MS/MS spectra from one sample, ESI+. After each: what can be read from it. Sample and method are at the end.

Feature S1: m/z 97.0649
strong (>30%): 71.0495 [C4H7O+ (loss of C2H2)]
medium (5-30%): 53.0391 [C4H5+ (loss of C2H4O)] 79.0546 [C6H7+ (loss of H2O)] 83.0494 [C5H7O+ (loss of CH2)]
The ion is C6H9O+. (p = 1.00). Elutes at 3.2 min.
Candidates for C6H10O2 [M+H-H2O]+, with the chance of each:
- 6% Hexane-2,5-dione, CC(=O)CCC(C)=O
- 4% 2,3-hexanedione, CCCC(=O)C(C)=O
- 90% none of these

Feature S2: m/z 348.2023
strong (>30%): 97.0651 [C6H9O+] 99.0441 [C5H7O2+] 101.0599 [C5H9O2+] 111.0807 [C7H11O+] 113.0602 [C6H9O2+] 115.0756 [C6H11O2+] 123.0809
medium (5-30%): 55.0548 [C4H7+] 59.0496 [C3H7O+] 71.0495 [C4H7O+] 73.0650 [C4H9O+] 81.0700 [C6H9+] 83.0494 [C5H7O+] 85.0651 [C5H9O+] 93.0701 [C7H9+] 95.0493 [C6H7O+] 95.0858 [C7H11+] 107.0858 [C8H11+] 109.0651 [C7H9O+] 109.1015 [C8H13+] 111.0444 [C6H7O2+] 121.1015 [C9H13+] 125.0602 [C7H9O2+] 125.0967 [C8H13O+] 127.0757 [C7H11O2+] 131.0708 [C6H11O3+] 139.0759 [C8H11O2+] 169.0869 [C9H13O3+]
Ion C16H30NO7+, likely [M+NH4]+ of C16H26O7; structure open. (p = 0.91). Elutes at 3.2 min.

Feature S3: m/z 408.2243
strong (>30%): 97.0651 [C6H9O+] 99.0443 [C5H7O2+] 101.0599 [C5H9O2+] 113.0600 [C6H9O2+] 115.0758 [C6H11O2+] 123.0808
medium (5-30%): 55.0547 [C4H7+] 57.0339 [C3H5O+] 59.0497 [C3H7O+] 69.0704 [C5H9+] 71.0495 [C4H7O+] 73.0652 [C4H9O+] 81.0701 [C6H9+] 83.0494 [C5H7O+] 85.0288 [C4H5O2+] 85.0648 [C5H9O+] 93.0705 [C7H9+] 95.0493 [C6H7O+] 95.0855 [C7H11+] 99.0809 [C6H11O+] 109.0650 [C7H9O+] 111.0445 [C6H7O2+] 111.0806 [C7H11O+] 121.1015 [C9H13+] 125.0602 [C7H9O2+] 131.0705 [C6H11O3+] 137.0964 [C9H13O+] 169.0866 [C9H13O3+]
Ion C18H34NO9+, likely [M+NH4]+ of C18H30O9; structure open. (p = 0.98). Elutes at 3.2 min.

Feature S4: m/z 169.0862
strong (>30%): 81.0702 [C6H9+ (loss of C3H4O3)] 109.0652 [C7H9O+ (loss of C2H4O2)] 123.0807
medium (5-30%): 111.0444 [C6H7O2+ (loss of C3H6O)] 127.0760 [C7H11O2+ (loss of C2H2O)] 169.0865 [precursor]
weak (<5%): 69.0339 [C4H5O+] 79.0543 95.0856 99.0805 [C6H11O+ (loss of C3H2O2)] 108.1243 109.1015 110.0688 128.0202 146.0296 151.0757 [C9H11O2+ (loss of H2O)]
The ion is C9H13O3+. (p = 1.00). Elutes at 3.2 min.

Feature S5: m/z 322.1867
strong (>30%): 57.0341 [C3H5O+] 71.0495 [C4H7O+] 85.0287 [C4H5O2+] 97.0650 [C6H9O+] 99.0443 [C5H7O2+] 101.0600 [C5H9O2+] 113.0602 [C6H9O2+] 123.0809
medium (5-30%): 55.0549 [C4H7+] 59.0497 [C3H7O+] 69.0703 [C5H9+] 73.0289 [C3H5O2+] 79.0546 [C6H7+] 81.0702 [C6H9+] 83.0494 [C5H7O+] 93.0699 [C7H9+] 95.0494 [C6H7O+] 95.0859 [C7H11+] 98.0684 99.0807 [C6H11O+] 109.0650 [C7H9O+] 111.0445 [C6H7O2+] 111.0807 [C7H11O+] 115.0756 [C6H11O2+] 125.0601 [C7H9O2+] 127.0757 [C7H11O2+] 131.0710 [C6H11O3+] 137.0974 [C9H13O+]
Ion C14H28NO7+, likely [M+NH4]+ of C14H24O7; structure open. (p = 0.97). Elutes at 3.2 min.

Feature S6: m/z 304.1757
strong (>30%): 97.0649 [C6H9O+] 109.0651 [C7H9O+] 123.0808 169.0863 [C9H13O3+]
medium (5-30%): 74.0968 83.0855 [C6H11+] 95.0857 [C7H11+] 99.0446 [C5H7O2+] 99.0804 [C6H11O+] 101.0599 [C5H9O2+] 103.0392 [C4H7O3+] 111.0444 [C6H7O2+] 111.0807 [C7H11O+] 113.0601 [C6H9O2+] 115.0756 [C6H11O2+] 121.1015 [C9H13+] 125.0602 [C7H9O2+] 125.0966 [C8H13O+] 127.0754 [C7H11O2+] 139.1121 [C9H15O+] 141.0914 [C8H13O2+] 149.0968 [C10H13O+] 151.0760 [C9H11O2+] 165.0912 [C10H13O2+] 167.1069 [C10H15O2+] 170.0898 191.1075 [C12H15O2+] 209.1180 [C12H17O3+ (loss of C2H9NO3)]
Ion C14H26NO6+, likely [M+NH4]+ of C14H22O6; structure open. (p = 0.99). Elutes at 3.2 min.

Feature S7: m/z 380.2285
strong (>30%): 95.0857 [C7H11+] 97.0650 [C6H9O+] 99.0443 [C5H7O2+] 101.0600 [C5H9O2+] 111.0809 [C7H11O+] 113.0600 [C6H9O2+] 115.0757 [C6H11O2+] 123.0808 131.0703 [C6H11O3+]
medium (5-30%): 55.0549 [C4H7+] 57.0341 [C3H5O+] 59.0497 [C3H7O+] 69.0703 [C5H9+] 71.0496 [C4H7O+] 79.0543 [C6H7+] 81.0703 [C6H9+] 83.0494 [C5H7O+] 85.0286 [C4H5O2+] 93.0703 [C7H9+] 95.0494 [C6H7O+] 99.0805 [C6H11O+] 109.0652 [C7H9O+] 109.1016 [C8H13+] 121.1013 [C9H13+] 125.0602 [C7H9O2+] 139.0762 [C8H11O2+] 141.0919 [C8H13O2+] 206.0071
Ion C17H34NO8+, likely [M+NH4]+ of C17H30O8; structure open. (p = 0.96). Elutes at 3.2 min.

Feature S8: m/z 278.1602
strong (>30%): 97.0650 [C6H9O+] 115.0757 [C6H11O2+]
medium (5-30%): 55.0549 [C4H7+] 57.0341 [C3H5O+] 59.0500 [C3H7O+] 69.0703 [C5H9+] 73.0652 [C4H9O+] 95.0860 [C7H11+] 101.0601 [C5H9O2+] 107.9675 109.0656 [C7H9O+] 111.0446 [C6H7O2+] 113.0605 [C6H9O2+] 123.0811 125.0602 [C7H9O2+] 137.0971 [C9H13O+] 143.0712 [C7H11O3+] 165.0923 [C10H13O2+] 169.0870 [C9H13O3+]
weak (<5%): 79.0547 [C6H7+] 99.0449 [C5H7O2+] 99.0809 [C6H11O+] 116.0794 121.1020 [C9H13+] 127.0764 [C7H11O2+] 135.0449 155.1077 [C9H15O2+] 183.1027 [C10H15O3+ (loss of C2H9NO3)]
Ion C12H24NO6+, likely [M+NH4]+ of C12H20O6; structure open. (p = 0.91). Elutes at 3.3 min.

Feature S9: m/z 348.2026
strong (>30%): 97.0650 [C6H9O+] 99.0443 [C5H7O2+] 101.0600 [C5H9O2+] 109.0651 [C7H9O+] 113.0599 [C6H9O2+] 123.0808 169.0862 [C9H13O3+]
medium (5-30%): 57.0342 [C3H5O+] 59.0496 [C3H7O+] 74.0965 85.0286 [C4H5O2+] 95.0856 [C7H11+] 99.0806 [C6H11O+] 107.0857 [C8H11+] 109.1014 [C8H13+] 111.0443 [C6H7O2+] 111.0808 [C7H11O+] 115.0759 [C6H11O2+] 121.1016 [C9H13+] 125.0600 [C7H9O2+] 125.0964 [C8H13O+] 127.0758 [C7H11O2+] 137.0970 [C9H13O+] 139.0762 [C8H11O2+] 153.0914 [C9H13O2+] 155.0708 [C8H11O3+] 157.0860 [C8H13O3+] 183.1018 [C10H15O3+]
Ion C16H30NO7+, likely [M+NH4]+ of C16H26O7; structure open. (p = 0.95). Elutes at 3.3 min.

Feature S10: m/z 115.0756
strong (>30%): 57.0341 [C3H5O+ (loss of C3H6O)] 97.0651 [C6H9O+ (loss of H2O)] 115.0760 [precursor]
medium (5-30%): 55.0548 [C4H7+ (loss of C2H4O2)] 59.0497 [C3H7O+ (loss of C3H4O)] 69.0703 [C5H9+ (loss of CH2O2)] 71.0294 72.0812 73.0653 [C4H9O+ (loss of C2H2O)] 75.0444 [C3H7O2+ (loss of C3H4)] 79.0546 [C6H7+ (loss of 2 H2O)] 86.0602
weak (<5%): 55.0185 [C3H3O+ (loss of C3H8O)]
The ion is C6H11O2+. (p = 1.00). Elutes at 3.3 min.

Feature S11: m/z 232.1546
strong (>30%): 97.0650 [C6H9O+]
medium (5-30%): 55.0547 [C4H7+] 69.0703 [C5H9+] 79.0546 [C6H7+] 95.0856 [C7H11+] 99.0442 [C5H7O2+] 101.0601 [C5H9O2+] 109.1017 [C8H13+] 115.0757 [C6H11O2+] 123.0808 137.0968 [C9H13O+ (loss of C2H9NO3)]
weak (<5%): 57.0341 59.0497 67.0548 98.0684 111.0806 125.0600 157.0863
The ion is C11H22NO4+. (p = 1.00). Elutes at 3.3 min.

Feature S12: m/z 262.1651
strong (>30%): 99.0807 [C6H11O+] 101.0599 [C5H9O2+] 109.0653 [C7H9O+] 113.0600 [C6H9O2+] 127.0759 [C7H11O2+] 169.0863 [C9H13O3+ (loss of C3H11NO2)]
medium (5-30%): 57.0340 [C3H5O+] 59.0496 [C3H7O+] 71.0497 [C4H7O+] 81.0701 [C6H9+] 97.0650 [C6H9O+] 107.0858 [C8H11+] 109.1012 [C8H13+] 111.0447 [C6H7O2+] 111.0807 [C7H11O+] 115.0760 [C6H11O2+] 121.1015 [C9H13+] 123.0806 123.1171 [C9H15+] 125.0600 [C7H9O2+] 125.0974 [C8H13O+] 135.0808 [C9H11O+] 139.1123 [C9H15O+] 163.1121 [C11H15O+ (loss of CH9NO4)] 167.1073 [C10H15O2+ (loss of C2H9NO3)] 181.1226 [C11H17O2+ (loss of CH7NO3)] 191.1073 [C12H15O2+ (loss of H9NO3)] 227.1283 [C12H19O4+ (loss of H2O + NH3)]
Ion C12H24NO5+, likely [M+NH4]+ of C12H20O5; structure open. (p = 0.96). Elutes at 3.3 min.

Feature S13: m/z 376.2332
strong (>30%): 97.0651 [C6H9O+] 99.0443 [C5H7O2+] 101.0601 [C5H9O2+] 109.0651 [C7H9O+] 115.0756 [C6H11O2+] 123.0807 169.0862 [C9H13O3+]
medium (5-30%): 55.0548 [C4H7+] 57.0342 [C3H5O+] 74.0968 95.0857 [C7H11+] 99.0808 [C6H11O+] 107.0858 [C8H11+] 109.1014 [C8H13+] 111.0446 [C6H7O2+] 111.0808 [C7H11O+] 113.0600 [C6H9O2+] 121.1016 [C9H13+] 125.0603 [C7H9O2+] 125.0967 [C8H13O+] 127.0759 [C7H11O2+] 137.0968 [C9H13O+] 139.0759 [C8H11O2+] 139.1113 [C9H15O+] 141.0914 [C8H13O2+] 153.0914 [C9H13O2+] 155.1073 [C9H15O2+] 157.0868 [C8H13O3+]
The ion is C18H34NO7+. (p = 0.98). Elutes at 3.3 min.

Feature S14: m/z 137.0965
strong (>30%): 95.0857 [C7H11+ (loss of C2H2O)] 137.0965 [precursor]
medium (5-30%): 67.0548 [C5H7+ (loss of C4H6O)] 78.9922 81.0701 [C6H9+ (loss of C3H4O)] 103.8532 109.0653 [C7H9O+ (loss of C2H4)] 109.1015 [C8H13+ (loss of CO)]
weak (<5%): 98.1132
The ion is C9H13O+. (p = 1.00). Elutes at 3.3 min.
Candidates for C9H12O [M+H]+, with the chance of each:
- 5% 4-Ethyl-2-methylphenol, CCc1ccc(O)c(C)c1
- 4% 2-Ethyl-6-methylphenol, CCc1cccc(C)c1O
- 4% Cc1ccc(C(C)O)cc1
- 3% 2-Ethyl-4-methylphenol, CCc1cc(C)ccc1O
- 84% none of these

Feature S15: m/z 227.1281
strong (>30%): 109.0651 [C7H9O+] 121.1016 [C9H13+] 123.0809 149.0966 [C10H13O+ (loss of C2H6O3)] 169.0863 [C9H13O3+ (loss of C3H6O)]
medium (5-30%): 57.0339 [C3H5O+] 81.0702 [C6H9+] 85.0285 [C4H5O2+] 93.0702 [C7H9+] 95.0858 [C7H11+] 97.0651 [C6H9O+] 99.0807 [C6H11O+] 107.0860 [C8H11+] 111.0443 [C6H7O2+] 113.0598 [C6H9O2+] 123.1169 [C9H15+] 125.0967 [C8H13O+] 135.0812 [C9H11O+ (loss of C3H8O3)] 139.1126 [C9H15O+ (loss of C3H4O3)] 145.1017 [C11H13+ (loss of CH6O4)] 149.0601 [C9H9O2+ (loss of C3H10O2)] 163.1123 [C11H15O+ (loss of CH2O2 + H2O)] 167.1073 [C10H15O2+ (loss of C2H4O2)] 173.0967 [C12H13O+ (loss of 3 H2O)] 191.1072 [C12H15O2+ (loss of 2 H2O)] 209.1181 [C12H17O3+ (loss of H2O)]
weak (<5%): 111.0807 [C7H11O+] 124.0838
The ion is C12H19O4+. (p = 1.00). Elutes at 3.3 min.

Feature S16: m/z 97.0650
strong (>30%): 97.0651 [precursor]
medium (5-30%): 69.0704 [C5H9+ (loss of CO)] 79.0546 [C6H7+ (loss of H2O)]
weak (<5%): 55.0184 [C3H3O+ (loss of C3H6)] 55.0549 [C4H7+ (loss of C2H2O)] 59.9957 67.0547 [C5H7+ (loss of CH2O)]
The ion is C6H9O+. (p = 1.00). Elutes at 3.3 min.

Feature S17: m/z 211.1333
strong (>30%): 105.0338 [C7H5O+] 109.1017 [C8H13+] 125.0965 [C8H13O+ (loss of C4H6O2)] 149.0602 [C9H9O2+ (loss of C3H10O)] 151.1122 [C10H15O+ (loss of C2H4O2)]
medium (5-30%): 85.0287 [C4H5O2+] 93.0700 [C7H9+] 107.0858 [C8H11+] 109.0650 [C7H9O+] 111.0807 [C7H11O+] 113.0601 [C6H9O2+ (loss of C6H10O)] 119.0861 [C9H11+ (loss of C3H8O3)] 123.0808 123.1172 [C9H15+ (loss of C3H4O3)] 133.1018 [C10H13+ (loss of C2H6O3)] 135.0810 [C9H11O+ (loss of C3H8O2)] 147.1174 [C11H15+ (loss of CH2O2 + H2O)] 150.0637 151.0757 [C9H11O2+ (loss of C3H8O)] 152.1158 153.0554 [C8H9O3+ (loss of C4H10)] 153.0914 [C9H13O2+ (loss of C3H6O)] 165.0914 [C10H13O2+ (loss of C2H6O)] 165.1270 [C11H17O+ (loss of CH2O2)] 175.1122 [C12H15O+ (loss of 2 H2O)] 193.1229 [C12H17O2+ (loss of H2O)]
weak (<5%): 69.0703 [C5H9+] 211.1327 [precursor]
The ion is C12H19O3+. (p = 1.00). Elutes at 3.3 min.

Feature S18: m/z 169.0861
strong (>30%): 81.0702 [C6H9+ (loss of C3H4O3)] 109.0651 [C7H9O+ (loss of C2H4O2)] 123.0808
medium (5-30%): 111.0444 [C6H7O2+ (loss of C3H6O)] 123.1174 127.0758 [C7H11O2+ (loss of C2H2O)] 151.0753 [C9H11O2+ (loss of H2O)] 169.0867 [precursor]
weak (<5%): 79.0545 95.0854 107.0864 109.1011 110.0680 111.0808 [C7H11O+ (loss of C2H2O2)] 124.9729 128.0201 133.1015
The ion is C9H13O3+. (p = 1.00). Elutes at 3.3 min.

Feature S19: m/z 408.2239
strong (>30%): 97.0650 [C6H9O+] 99.0443 [C5H7O2+] 101.0600 [C5H9O2+] 109.0648 [C7H9O+] 113.0602 [C6H9O2+] 115.0758 [C6H11O2+] 123.0806 131.0708 [C6H11O3+]
medium (5-30%): 55.0548 [C4H7+] 57.0340 [C3H5O+] 59.0497 [C3H7O+] 69.0704 [C5H9+] 71.0497 [C4H7O+] 73.0651 [C4H9O+] 81.0703 [C6H9+] 83.0495 [C5H7O+] 85.0286 [C4H5O2+] 93.0699 [C7H9+] 95.0492 [C6H7O+] 95.0858 [C7H11+] 99.0806 [C6H11O+] 111.0445 [C6H7O2+] 111.0807 [C7H11O+] 125.0599 [C7H9O2+] 137.0968 [C9H13O+] 139.0763 [C8H11O2+] 155.1073 [C9H15O2+] 169.0870 [C9H13O3+]
Ion C18H34NO9+, likely [M+NH4]+ of C18H30O9; structure open. (p = 0.97). Elutes at 3.3 min.

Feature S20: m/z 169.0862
strong (>30%): 93.0701 [C7H9+ (loss of C2H4O3)] 100.1122 111.0807 [C7H11O+ (loss of C2H2O2)] 125.0965 [C8H13O+ (loss of CO2)]
medium (5-30%): 55.0548 [C4H7+] 69.0705 [C5H9+] 82.0733 83.0857 [C6H11+ (loss of C3H2O3)] 88.9526 97.0651 [C6H9O+ (loss of C3H4O2)] 107.0860 [C8H11+ (loss of CH2O3)] 109.0650 [C7H9O+ (loss of C2H4O2)] 109.1012 110.0685 111.0443 [C6H7O2+ (loss of C3H6O)] 112.0479 113.0598 [C6H9O2+ (loss of C3H4O)] 124.0844 153.0912
weak (<5%): 57.0340 71.0498 85.0650 [C5H9O+ (loss of C4H4O2)] 89.0711 95.0492 112.0840 135.0443 135.0813 153.1279
The ion is C9H13O3+. (p = 1.00). Elutes at 3.3 min.

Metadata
Source: Homo sapiens
Mass spectrometer: Q Exactive
Treatment: no bleaching (control)
Material: tooth crown (enamel and dentin)
Method: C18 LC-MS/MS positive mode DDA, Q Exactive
Project: phase 3 300 human teeth samples
